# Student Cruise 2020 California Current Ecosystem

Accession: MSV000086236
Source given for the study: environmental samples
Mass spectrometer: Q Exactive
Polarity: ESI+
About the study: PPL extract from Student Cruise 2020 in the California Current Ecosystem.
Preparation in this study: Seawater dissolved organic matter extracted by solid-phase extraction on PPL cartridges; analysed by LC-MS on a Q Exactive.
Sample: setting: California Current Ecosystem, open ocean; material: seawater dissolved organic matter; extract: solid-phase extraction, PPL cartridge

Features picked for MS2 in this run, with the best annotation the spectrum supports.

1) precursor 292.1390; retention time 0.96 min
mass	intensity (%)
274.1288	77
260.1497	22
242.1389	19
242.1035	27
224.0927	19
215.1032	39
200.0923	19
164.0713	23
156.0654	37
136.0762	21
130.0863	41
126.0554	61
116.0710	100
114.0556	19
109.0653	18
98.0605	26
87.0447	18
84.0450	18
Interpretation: The ion is C12H22NO7+.
Peak formulas, by exact mass: 274.1288 C12H20NO6+ (loss of H2O); 242.1035 C11H16NO5+ (loss of CH6O2); 224.0927 C11H14NO4+ (loss of CH8O3); 200.0923 C9H14NO4+ (loss of C3H8O3); 164.0713 C9H10NO2+; 156.0654 C7H10NO3+; 136.0762 C8H10NO+; 130.0863 C6H12NO2+; 126.0554 C6H8NO2+; 116.0710 C5H10NO2+; 114.0556 C5H8NO2+; 109.0653 C7H9O+; 98.0605 C5H8NO+; 87.0447 C4H7O2+; 84.0450 C4H6NO+

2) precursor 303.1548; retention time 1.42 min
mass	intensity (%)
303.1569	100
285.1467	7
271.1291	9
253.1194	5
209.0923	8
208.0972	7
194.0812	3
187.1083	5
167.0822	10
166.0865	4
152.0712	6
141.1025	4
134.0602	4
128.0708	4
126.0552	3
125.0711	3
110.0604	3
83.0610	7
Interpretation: Best ion formula, uncertain: C13H23N2O6+.
Peak formulas, by exact mass: 303.1569 C13H23N2O6+ precursor; 271.1291 C12H19N2O5+ (loss of CH4O); 253.1194 C12H17N2O4+ (loss of CH6O2); 209.0923 C10H13N2O3+ (loss of C3H10O3); 208.0972 C11H14NO3+ (loss of C2H9NO3); 194.0812 C10H12NO3+; 187.1083 C8H15N2O3+; 167.0822 C8H11N2O2+; 166.0865 C9H12NO2+; 152.0712 C8H10NO2+; 141.1025 C7H13N2O+; 134.0602 C8H8NO+; 128.0708 C6H10NO2+; 126.0552 C6H8NO2+; 125.0711 C6H9N2O+; 110.0604 C6H8NO+; 83.0610 C4H7N2+

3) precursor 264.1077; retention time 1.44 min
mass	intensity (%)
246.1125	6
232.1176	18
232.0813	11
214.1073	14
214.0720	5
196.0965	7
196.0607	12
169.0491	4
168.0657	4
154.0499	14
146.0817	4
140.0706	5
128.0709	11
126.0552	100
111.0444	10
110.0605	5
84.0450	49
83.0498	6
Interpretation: Likely formula C10H17NO7 ([M+H]+, ion C10H18NO7+).
Peak formulas, by exact mass: 214.0720 C9H12NO5+ (loss of CH6O2); 196.0607 C9H10NO4+ (loss of CH8O3); 154.0499 C7H8NO3+; 140.0706 C7H10NO2+; 128.0709 C6H10NO2+; 126.0552 C6H8NO2+; 111.0444 C6H7O2+; 110.0605 C6H8NO+; 84.0450 C4H6NO+; 83.0498 C5H7O+

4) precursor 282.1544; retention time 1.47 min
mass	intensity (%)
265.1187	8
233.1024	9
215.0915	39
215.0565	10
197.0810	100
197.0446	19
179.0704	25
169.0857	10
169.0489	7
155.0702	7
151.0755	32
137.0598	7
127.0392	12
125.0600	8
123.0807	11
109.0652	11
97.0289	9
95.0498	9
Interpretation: Best ion formula, uncertain: C11H24NO7+.
Peak formulas, by exact mass: 233.1024 C10H17O6+ (loss of CH7NO); 215.0915 C10H15O5+ (loss of CH9NO2); 197.0810 C10H13O4+ (loss of CH11NO3); 179.0704 C10H11O3+; 169.0857 C9H13O3+; 155.0702 C8H11O3+; 151.0755 C9H11O2+; 137.0598 C8H9O2+; 127.0392 C6H7O3+; 125.0600 C7H9O2+; 123.0807 C8H11O+; 109.0652 C7H9O+; 97.0289 C5H5O2+; 95.0498 C6H7O+

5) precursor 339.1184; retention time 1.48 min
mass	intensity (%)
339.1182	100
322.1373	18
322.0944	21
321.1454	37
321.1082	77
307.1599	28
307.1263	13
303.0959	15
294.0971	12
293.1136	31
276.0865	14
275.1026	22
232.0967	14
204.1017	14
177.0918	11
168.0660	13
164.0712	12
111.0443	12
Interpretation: The ion is C15H19N2O7+.
Peak formulas, by exact mass: 339.1182 C15H19N2O7+ precursor; 322.0944 C15H16NO7+ (loss of NH3); 321.1082 C15H17N2O6+ (loss of H2O); 294.0971 C14H16NO6+ (loss of CH3NO); 293.1136 C14H17N2O5+ (loss of CH2O2); 275.1026 C14H15N2O4+ (loss of CH2O2 + H2O); 232.0967 C13H14NO3+; 204.1017 C12H14NO2+; 177.0918 C11H13O2+; 168.0660 C8H10NO3+; 164.0712 C9H10NO2+; 111.0443 C6H7O2+

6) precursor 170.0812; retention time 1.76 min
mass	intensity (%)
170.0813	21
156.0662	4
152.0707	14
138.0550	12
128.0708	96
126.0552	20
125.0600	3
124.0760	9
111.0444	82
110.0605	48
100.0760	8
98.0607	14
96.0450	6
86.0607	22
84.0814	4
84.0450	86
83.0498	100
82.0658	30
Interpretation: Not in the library, but it fragments like 2-Acetamidophenol (CC(=O)Nc1ccccc1O) offset by +18.0106 = +H2O. 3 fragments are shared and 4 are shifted. Ion formula C8H12NO3+. Treat the relationship as a lead only.
Peak formulas, by exact mass: 170.0813 C8H12NO3+ precursor; 152.0707 C8H10NO2+ (loss of H2O); 128.0708 C6H10NO2+ (loss of C2H2O); 125.0600 C7H9O2+ (loss of CH3NO); 111.0444 C6H7O2+ (loss of C2H5NO); 110.0605 C6H8NO+ (loss of C2H4O2); 100.0760 C5H10NO+ (loss of C3H2O2); 98.0607 C5H8NO+ (loss of C3H4O2); 83.0498 C5H7O+ (loss of C3H5NO2); 82.0658 C5H8N+ (loss of C3H4O3)

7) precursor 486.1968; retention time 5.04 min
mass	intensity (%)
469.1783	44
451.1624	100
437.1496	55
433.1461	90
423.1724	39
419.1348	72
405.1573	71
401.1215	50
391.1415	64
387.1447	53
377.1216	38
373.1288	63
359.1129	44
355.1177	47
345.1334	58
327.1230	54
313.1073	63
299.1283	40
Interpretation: The ion is C22H32NO11+.
Peak formulas, by exact mass: 451.1624 C22H27O10+ (loss of H2O + NH3); 419.1348 C21H23O9+ (loss of CH9NO2); 387.1447 C21H23O7+ (loss of CH9NO4); 373.1288 C20H21O7+; 359.1129 C19H19O7+; 355.1177 C20H19O6+; 345.1334 C19H21O6+; 327.1230 C19H19O5+

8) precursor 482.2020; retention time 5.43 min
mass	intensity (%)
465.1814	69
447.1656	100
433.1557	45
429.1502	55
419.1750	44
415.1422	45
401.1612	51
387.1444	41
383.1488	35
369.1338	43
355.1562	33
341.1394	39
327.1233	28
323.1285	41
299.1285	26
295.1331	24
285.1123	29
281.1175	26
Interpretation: Likely formula C23H28O10 ([M+NH4]+, ion C23H32NO10+).
Peak formulas, by exact mass: 447.1656 C23H27O9+ (loss of H2O + NH3); 401.1612 C22H25O7+ (loss of CH7NO3); 387.1444 C21H23O7+ (loss of C2H9NO3); 383.1488 C22H23O6+ (loss of CH9NO4); 369.1338 C21H21O6+; 355.1562 C21H23O5+; 341.1394 C20H21O5+; 323.1285 C20H19O4+; 299.1285 C18H19O4+; 285.1123 C17H17O4+

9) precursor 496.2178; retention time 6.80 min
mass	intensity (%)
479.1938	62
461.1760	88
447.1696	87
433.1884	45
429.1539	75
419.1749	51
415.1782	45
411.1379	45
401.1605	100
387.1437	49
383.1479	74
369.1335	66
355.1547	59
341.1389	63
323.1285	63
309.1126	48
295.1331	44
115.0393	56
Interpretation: Likely formula C24H30O10 ([M+NH4]+, ion C24H34NO10+).
Peak formulas, by exact mass: 479.1938 C24H31O10+ (loss of NH3); 433.1884 C23H29O8+ (loss of CH5NO2); 401.1605 C22H25O7+ (loss of C2H9NO3); 387.1437 C21H23O7+; 369.1335 C21H21O6+; 355.1547 C21H23O5+; 115.0393 C5H7O3+

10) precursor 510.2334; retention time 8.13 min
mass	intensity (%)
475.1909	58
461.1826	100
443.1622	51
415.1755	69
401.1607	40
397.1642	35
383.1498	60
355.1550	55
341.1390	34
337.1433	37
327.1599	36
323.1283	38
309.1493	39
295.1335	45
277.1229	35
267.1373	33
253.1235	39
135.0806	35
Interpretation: The ion is C25H36NO10+.
Peak formulas, by exact mass: 461.1826 C24H29O9+ (loss of CH7NO); 415.1755 C23H27O7+ (loss of C2H9NO3); 401.1607 C22H25O7+; 383.1498 C22H23O6+; 327.1599 C20H23O4+; 277.1229 C19H17O2+; 253.1235 C17H17O2+; 135.0806 C9H11O+

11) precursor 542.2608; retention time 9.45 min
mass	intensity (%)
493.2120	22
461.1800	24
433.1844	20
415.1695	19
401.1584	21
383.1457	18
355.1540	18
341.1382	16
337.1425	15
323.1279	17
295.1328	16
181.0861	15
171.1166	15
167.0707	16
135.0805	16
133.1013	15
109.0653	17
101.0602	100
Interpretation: Likely formula C26H36O11 ([M+NH4]+, ion C26H40NO11+).
Peak formulas, by exact mass: 181.0861 C10H13O3+; 171.1166 C13H15+; 167.0707 C9H11O3+; 135.0805 C9H11O+; 133.1013 C10H13+; 109.0653 C7H9O+; 101.0602 C5H9O2+

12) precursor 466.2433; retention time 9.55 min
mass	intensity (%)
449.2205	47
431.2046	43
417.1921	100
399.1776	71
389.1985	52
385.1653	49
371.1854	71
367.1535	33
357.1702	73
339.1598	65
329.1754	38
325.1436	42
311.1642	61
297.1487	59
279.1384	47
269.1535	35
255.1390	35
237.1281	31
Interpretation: Likely formula C24H32O8 ([M+NH4]+, ion C24H36NO8+).
Peak formulas, by exact mass: 417.1921 C23H29O7+ (loss of CH7NO); 389.1985 C22H29O6+ (loss of C2H7NO2); 385.1653 C22H25O6+ (loss of C2H11NO2); 371.1854 C22H27O5+ (loss of C2H9NO3); 357.1702 C21H25O5+; 339.1598 C21H23O4+; 329.1754 C20H25O4+; 269.1535 C18H21O2+; 255.1390 C17H19O2+; 237.1281 C17H17O+
